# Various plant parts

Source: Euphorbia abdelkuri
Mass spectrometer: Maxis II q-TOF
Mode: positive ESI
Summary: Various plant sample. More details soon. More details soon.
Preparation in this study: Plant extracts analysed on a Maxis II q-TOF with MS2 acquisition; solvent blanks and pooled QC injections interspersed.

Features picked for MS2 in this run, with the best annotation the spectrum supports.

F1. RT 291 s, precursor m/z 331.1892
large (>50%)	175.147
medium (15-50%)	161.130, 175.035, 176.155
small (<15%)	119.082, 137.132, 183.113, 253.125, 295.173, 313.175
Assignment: The ion is C20H27O4+.
Peaks: m/z 175.147 C13H19+; m/z 161.130 C12H17+; m/z 137.132 C10H17+

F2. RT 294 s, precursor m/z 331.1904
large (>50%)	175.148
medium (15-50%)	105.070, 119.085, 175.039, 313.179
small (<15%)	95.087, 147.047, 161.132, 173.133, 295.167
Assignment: Best ion formula, uncertain: C20H27O4+.
Peaks: m/z 313.179 C20H25O3+ loss of H2O; m/z 295.167 C20H23O2+ loss of 2 H2O; m/z 175.148 C13H19+; m/z 175.039 C10H7O3+; m/z 173.133 C13H17+; m/z 161.132 C12H17+; m/z 119.085 C9H11+; m/z 105.070 C8H9+; m/z 95.087 C7H11+

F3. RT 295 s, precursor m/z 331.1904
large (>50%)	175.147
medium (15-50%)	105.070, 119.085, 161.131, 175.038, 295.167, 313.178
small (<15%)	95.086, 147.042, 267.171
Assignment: Best ion formula, uncertain: C20H27O4+.
Peaks: m/z 313.178 C20H25O3+ loss of H2O; m/z 295.167 C20H23O2+ loss of 2 H2O; m/z 267.171 C19H23O+ loss of CH2O2 + H2O; m/z 175.147 C13H19+; m/z 175.038 C10H7O3+; m/z 161.131 C12H17+; m/z 147.042 C9H7O2+; m/z 119.085 C9H11+; m/z 105.070 C8H9+; m/z 95.086 C7H11+

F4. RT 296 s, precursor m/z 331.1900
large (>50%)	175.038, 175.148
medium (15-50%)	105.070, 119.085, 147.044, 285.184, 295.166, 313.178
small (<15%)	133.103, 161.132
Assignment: Best ion formula, uncertain: C20H27O4+.
Peaks: m/z 313.178 C20H25O3+ loss of H2O; m/z 295.166 C20H23O2+ loss of 2 H2O; m/z 285.184 C19H25O2+ loss of CH2O2; m/z 175.148 C13H19+; m/z 175.038 C10H7O3+; m/z 161.132 C12H17+; m/z 147.044 C9H7O2+; m/z 133.103 C10H13+; m/z 119.085 C9H11+; m/z 105.070 C8H9+

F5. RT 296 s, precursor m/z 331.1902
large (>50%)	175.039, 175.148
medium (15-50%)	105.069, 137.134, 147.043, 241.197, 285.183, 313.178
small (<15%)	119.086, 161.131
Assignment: Best ion formula, uncertain: C20H27O4+.
Peaks: m/z 313.178 C20H25O3+ loss of H2O; m/z 285.183 C19H25O2+ loss of CH2O2; m/z 241.197 C18H25+ loss of C2H2O4; m/z 175.148 C13H19+; m/z 175.039 C10H7O3+; m/z 161.131 C12H17+; m/z 147.043 C9H7O2+; m/z 137.134 C10H17+; m/z 119.086 C9H11+; m/z 105.069 C8H9+

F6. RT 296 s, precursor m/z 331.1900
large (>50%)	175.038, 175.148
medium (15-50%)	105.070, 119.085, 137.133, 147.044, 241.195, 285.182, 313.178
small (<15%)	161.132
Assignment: The ion is C20H27O4+.
Peaks: m/z 313.178 C20H25O3+ loss of H2O; m/z 285.182 C19H25O2+ loss of CH2O2; m/z 241.195 C18H25+ loss of C2H2O4; m/z 175.148 C13H19+; m/z 175.038 C10H7O3+; m/z 161.132 C12H17+; m/z 147.044 C9H7O2+; m/z 137.133 C10H17+; m/z 119.085 C9H11+; m/z 105.070 C8H9+

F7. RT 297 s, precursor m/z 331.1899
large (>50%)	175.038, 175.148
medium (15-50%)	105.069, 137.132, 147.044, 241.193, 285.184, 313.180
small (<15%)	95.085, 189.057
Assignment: C20H27O4+; most likely C20H26O4 as [M+H]+. No structure assigned.
Peaks: m/z 313.180 C20H25O3+ loss of H2O; m/z 285.184 C19H25O2+ loss of CH2O2; m/z 241.193 C18H25+ loss of C2H2O4; m/z 175.148 C13H19+; m/z 175.038 C10H7O3+; m/z 147.044 C9H7O2+; m/z 137.132 C10H17+; m/z 105.069 C8H9+; m/z 95.085 C7H11+

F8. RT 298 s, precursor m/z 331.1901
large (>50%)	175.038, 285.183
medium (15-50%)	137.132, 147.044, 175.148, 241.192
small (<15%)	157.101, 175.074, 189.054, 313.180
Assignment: C20H27O4+; most likely C20H26O4 as [M+H]+. No structure assigned.
Peaks: m/z 313.180 C20H25O3+ loss of H2O; m/z 285.183 C19H25O2+ loss of CH2O2; m/z 241.192 C18H25+ loss of C2H2O4; m/z 189.054 C11H9O3+; m/z 175.148 C13H19+; m/z 175.074 C11H11O2+; m/z 175.038 C10H7O3+; m/z 157.101 C12H13+; m/z 147.044 C9H7O2+; m/z 137.132 C10H17+

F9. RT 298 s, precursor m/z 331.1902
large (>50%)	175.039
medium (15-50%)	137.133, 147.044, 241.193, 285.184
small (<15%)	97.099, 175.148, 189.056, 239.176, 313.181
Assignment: C20H27O4+; most likely C20H26O4 as [M+H]+. No structure assigned.
Peaks: m/z 313.181 C20H25O3+ loss of H2O; m/z 285.184 C19H25O2+ loss of CH2O2; m/z 241.193 C18H25+ loss of C2H2O4; m/z 189.056 C11H9O3+; m/z 175.148 C13H19+; m/z 175.039 C10H7O3+; m/z 147.044 C9H7O2+; m/z 137.133 C10H17+; m/z 97.099 C7H13+

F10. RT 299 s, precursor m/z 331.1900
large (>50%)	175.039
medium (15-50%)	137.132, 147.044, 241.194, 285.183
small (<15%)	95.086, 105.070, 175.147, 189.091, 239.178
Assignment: C20H27O4+; most likely C20H26O4 as [M+H]+. No structure assigned.
Peaks: m/z 285.183 C19H25O2+ loss of CH2O2; m/z 241.194 C18H25+ loss of C2H2O4; m/z 239.178 C18H23+ loss of C2H4O4; m/z 189.091 C12H13O2+; m/z 175.147 C13H19+; m/z 175.039 C10H7O3+; m/z 147.044 C9H7O2+; m/z 137.132 C10H17+; m/z 105.070 C8H9+; m/z 95.086 C7H11+

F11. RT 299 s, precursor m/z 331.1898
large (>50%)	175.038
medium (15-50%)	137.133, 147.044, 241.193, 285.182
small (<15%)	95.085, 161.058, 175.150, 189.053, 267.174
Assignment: C20H27O4+; most likely C20H26O4 as [M+H]+. No structure assigned.
Peaks: m/z 285.182 C19H25O2+ loss of CH2O2; m/z 267.174 C19H23O+ loss of CH2O2 + H2O; m/z 241.193 C18H25+ loss of C2H2O4; m/z 189.053 C11H9O3+; m/z 175.150 C13H19+; m/z 175.038 C10H7O3+; m/z 161.058 C10H9O2+; m/z 147.044 C9H7O2+; m/z 137.133 C10H17+; m/z 95.085 C7H11+

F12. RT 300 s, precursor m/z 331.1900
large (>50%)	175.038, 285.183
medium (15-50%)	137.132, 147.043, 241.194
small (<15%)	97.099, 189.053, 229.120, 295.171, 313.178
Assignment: C20H27O4+; most likely C20H26O4 as [M+H]+. No structure assigned.
Peaks: m/z 313.178 C20H25O3+ loss of H2O; m/z 295.171 C20H23O2+ loss of 2 H2O; m/z 285.183 C19H25O2+ loss of CH2O2; m/z 241.194 C18H25+ loss of C2H2O4; m/z 229.120 C15H17O2+; m/z 189.053 C11H9O3+; m/z 175.038 C10H7O3+; m/z 147.043 C9H7O2+; m/z 137.132 C10H17+; m/z 97.099 C7H13+

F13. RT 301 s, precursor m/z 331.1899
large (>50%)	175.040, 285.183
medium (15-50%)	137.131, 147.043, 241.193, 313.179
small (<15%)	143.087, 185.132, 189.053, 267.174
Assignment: C20H27O4+; most likely C20H26O4 as [M+H]+. No structure assigned.
Peaks: m/z 313.179 C20H25O3+ loss of H2O; m/z 285.183 C19H25O2+ loss of CH2O2; m/z 267.174 C19H23O+ loss of CH2O2 + H2O; m/z 241.193 C18H25+ loss of C2H2O4; m/z 189.053 C11H9O3+; m/z 185.132 C14H17+; m/z 175.040 C10H7O3+; m/z 147.043 C9H7O2+; m/z 143.087 C11H11+; m/z 137.131 C10H17+

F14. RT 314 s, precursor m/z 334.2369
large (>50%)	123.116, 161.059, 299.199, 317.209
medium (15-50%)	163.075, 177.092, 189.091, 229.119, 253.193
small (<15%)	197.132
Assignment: C20H32NO3+; most likely C20H28O3 as [M+NH4]+. No structure assigned.
Peaks: m/z 317.209 C20H29O3+ loss of NH3; m/z 299.199 C20H27O2+ loss of H2O + NH3; m/z 253.193 C19H25+ loss of CH7NO3; m/z 189.091 C12H13O2+; m/z 177.092 C11H13O2+; m/z 163.075 C10H11O2+; m/z 161.059 C10H9O2+; m/z 123.116 C9H15+

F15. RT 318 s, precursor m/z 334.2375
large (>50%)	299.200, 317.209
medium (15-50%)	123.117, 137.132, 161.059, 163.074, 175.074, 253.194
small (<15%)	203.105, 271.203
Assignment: The ion is C20H32NO3+.
Peaks: m/z 317.209 C20H29O3+ loss of NH3; m/z 299.200 C20H27O2+ loss of H2O + NH3; m/z 271.203 C19H27O+ loss of CH5NO2; m/z 253.194 C19H25+ loss of CH7NO3; m/z 203.105 C13H15O2+; m/z 175.074 C11H11O2+; m/z 163.074 C10H11O2+; m/z 161.059 C10H9O2+; m/z 137.132 C10H17+; m/z 123.117 C9H15+

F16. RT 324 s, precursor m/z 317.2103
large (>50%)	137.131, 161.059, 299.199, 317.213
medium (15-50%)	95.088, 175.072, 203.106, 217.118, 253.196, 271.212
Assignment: The ion is C20H29O3+.
Possible structures for C20H28O3 [M+H]+ (probability): CC1=C2C=C3CCC4C(C)(C)CCCC4(C)C3C(O)C2OC1=O (14%); other (86%)
Peaks: m/z 317.213 C20H29O3+ precursor; m/z 299.199 C20H27O2+ loss of H2O; m/z 253.196 C19H25+ loss of CH2O2 + H2O; m/z 203.106 C13H15O2+; m/z 161.059 C10H9O2+; m/z 137.131 C10H17+

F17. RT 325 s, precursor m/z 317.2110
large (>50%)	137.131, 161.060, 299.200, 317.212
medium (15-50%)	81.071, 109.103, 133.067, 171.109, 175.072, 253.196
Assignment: The ion is C20H29O3+.
Peaks: m/z 317.212 C20H29O3+ precursor; m/z 299.200 C20H27O2+ loss of H2O; m/z 253.196 C19H25+ loss of CH2O2 + H2O; m/z 161.060 C10H9O2+; m/z 137.131 C10H17+; m/z 109.103 C8H13+; m/z 81.071 C6H9+

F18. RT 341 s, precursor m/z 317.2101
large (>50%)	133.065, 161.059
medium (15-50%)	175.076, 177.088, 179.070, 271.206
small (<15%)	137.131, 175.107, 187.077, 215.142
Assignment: The ion is C20H29O3+.
Peaks: m/z 271.206 C19H27O+ loss of CH2O2; m/z 215.142 C15H19O+; m/z 187.077 C12H11O2+; m/z 179.070 C10H11O3+; m/z 175.076 C11H11O2+; m/z 161.059 C10H9O2+; m/z 137.131 C10H17+; m/z 133.065 C9H9O+

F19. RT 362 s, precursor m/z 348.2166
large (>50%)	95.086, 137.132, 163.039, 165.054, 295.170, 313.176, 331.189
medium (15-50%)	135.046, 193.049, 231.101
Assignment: Best ion formula, uncertain: C20H30NO4+.
Peaks: m/z 331.189 C20H27O4+ loss of NH3; m/z 313.176 C20H25O3+ loss of H2O + NH3; m/z 295.170 C20H23O2+ loss of 2 H2O + NH3; m/z 231.101 C14H15O3+; m/z 193.049 C10H9O4+; m/z 165.054 C9H9O3+; m/z 163.039 C9H7O3+; m/z 137.132 C10H17+; m/z 135.046 C8H7O2+; m/z 95.086 C7H11+

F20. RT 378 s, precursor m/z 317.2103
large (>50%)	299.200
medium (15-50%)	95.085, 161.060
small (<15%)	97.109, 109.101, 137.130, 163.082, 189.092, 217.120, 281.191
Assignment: C20H29O3+; most likely C20H28O3 as [M+H]+. No structure assigned.
Peaks: m/z 299.200 C20H27O2+ loss of H2O; m/z 281.191 C20H25O+ loss of 2 H2O; m/z 217.120 C14H17O2+; m/z 189.092 C12H13O2+; m/z 161.060 C10H9O2+; m/z 109.101 C8H13+; m/z 95.085 C7H11+
